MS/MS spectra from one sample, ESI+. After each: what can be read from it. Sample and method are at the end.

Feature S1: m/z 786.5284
67.055	20 C5H7+
69.071	12 C5H9+
81.070	24 C6H9+
86.097	21 C5H12N+
95.086	23 C7H11+
109.101	11 C8H13+
125.000	9 C2H6O4P+
184.074	100 C5H15NO4P+
218.757	25
601.517	30
Result: C42H77NO10P+; most likely C42H76NO10P as [M+H]+. No structure assigned. Class: Glycerophospholipids. Elutes at 493 s.

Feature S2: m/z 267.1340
56.050	14 C3H6N+
70.066	8 C4H8N+ (C9H11NO4 lost)
74.061	100 C3H8NO+ (C10H11NO3 lost)
84.045	6 C4H6NO+ (C9H13NO3 lost)
84.081	7 C5H10N+ (C8H9NO4 lost)
86.096	6 C5H12N+ (C8H7NO4 lost)
96.044	5 C5H6NO+ (C8H13NO3 lost)
108.044	5 C6H6NO+ (C7H13NO3 lost)
120.081	46 C8H10N+ (C5H9NO4 lost)
166.086	32 C9H12NO2+ (C4H7NO2 lost)
Result: [M+H]+ of C13H18N2O4: H-Thr-Phe-OH, CC(O)C(N)C(=O)NC(Cc1ccccc1)C(=O)O, or an isomer much like it. Class: Carboxylic acids and derivatives. Elutes at 30 s.
Chance of each structure for C13H18N2O4 [M+H]+: H-Thr-Phe-OH, CC(O)C(N)C(=O)NC(Cc1ccccc1)C(=O)O (0.93); not listed (0.07)

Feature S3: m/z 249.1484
79.055	5 C6H7+ (C9H14O3 lost)
81.070	15 C6H9+ (C9H12O3 lost)
107.085	14 C8H11+ (C7H10O3 lost)
109.065	7 C7H9O+ (C8H12O2 lost)
111.044	7 C6H7O2+ (C9H14O lost)
125.059	4
137.060	100 C8H9O2+ (C7H12O lost)
147.081	4
161.096	5 C11H13O+ (C4H8O2 lost)
249.147	4 C15H21O3+ precursor
Result: Ion formula C15H21O3+; adduct and structure open. Elutes at 287 s.

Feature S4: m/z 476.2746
120.966	18
176.990	6
195.003	11 C3H9NaO6P+
226.900	6
303.333	16
313.273	40
352.267	5
353.261	6
415.223	16 C19H37NaO6P+ (C2H7NO lost)
433.233	100 C19H39NaO7P+ (C2H5N lost)
Result: Lipid LPE 16:0 (C21H44NO7P, [M+Na]+), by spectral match. Belongs to lysophosphatidylethanolamine. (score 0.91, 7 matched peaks). Elutes at 331 s.

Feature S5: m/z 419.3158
57.071	47 C4H9+
70.066	8
71.086	100 C5H11+
72.081	7
84.081	5
85.102	44 C6H13+
86.097	11
149.023	82 C8H5O3+
224.264	5
Result: Level 4: C26H42O4 | [M+H]+. Elutes at 104 s.

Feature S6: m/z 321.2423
69.070	6 C5H9+
95.086	7 C7H11+
109.065	6 C7H9O+
121.101	7 C9H13+
123.081	42 C8H11O+ (C12H22O2 lost)
179.143	100 C12H19O+ (C8H14O2 lost)
219.164	14
265.179	27 C16H25O3+ (C4H8 lost)
303.231	8
321.242	85 C20H33O3+ precursor
Result: Ion formula C20H33O3+; adduct and structure open. Elutes at 342 s.

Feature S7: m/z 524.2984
57.034	13 C3H5O+
57.071	14 C4H9+
67.055	13 C5H7+
69.071	24 C5H9+
81.070	19 C6H9+
83.086	24 C6H11+
95.086	22 C7H11+
97.102	12 C7H13+
121.101	12 C9H13+
339.289	100 C21H39O3+ (C3H8NO6P lost)
Result: Ion formula C24H47NO9P+; adduct and structure open. Elutes at 359 s.

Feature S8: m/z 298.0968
61.011	7 C2H5S+
91.054	3
120.081	9
132.081	5
136.062	100 C5H6N5+ (C6H10O3S lost)
166.073	6
216.101	4
234.112	17
262.107	13
280.117	7
Result: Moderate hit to 5'-methylthioadenosine, C1(O)C(CSC)OC(n2cnc3c(N)ncnc32)C1O; C11H15N5O3S as [M+H]+. The formula is firmer than the structure. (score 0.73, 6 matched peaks). Elutes at 25 s.

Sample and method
The study covers: Botrytis cinerea, Bacillus subtilis
Instrument: Q Exactive HF
Study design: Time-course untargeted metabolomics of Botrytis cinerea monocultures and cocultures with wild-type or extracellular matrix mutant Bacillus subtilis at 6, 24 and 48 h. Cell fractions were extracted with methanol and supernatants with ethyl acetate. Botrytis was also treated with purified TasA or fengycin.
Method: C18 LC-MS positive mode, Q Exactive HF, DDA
Study: Botrytis-Bacillus - Interaction
Accession: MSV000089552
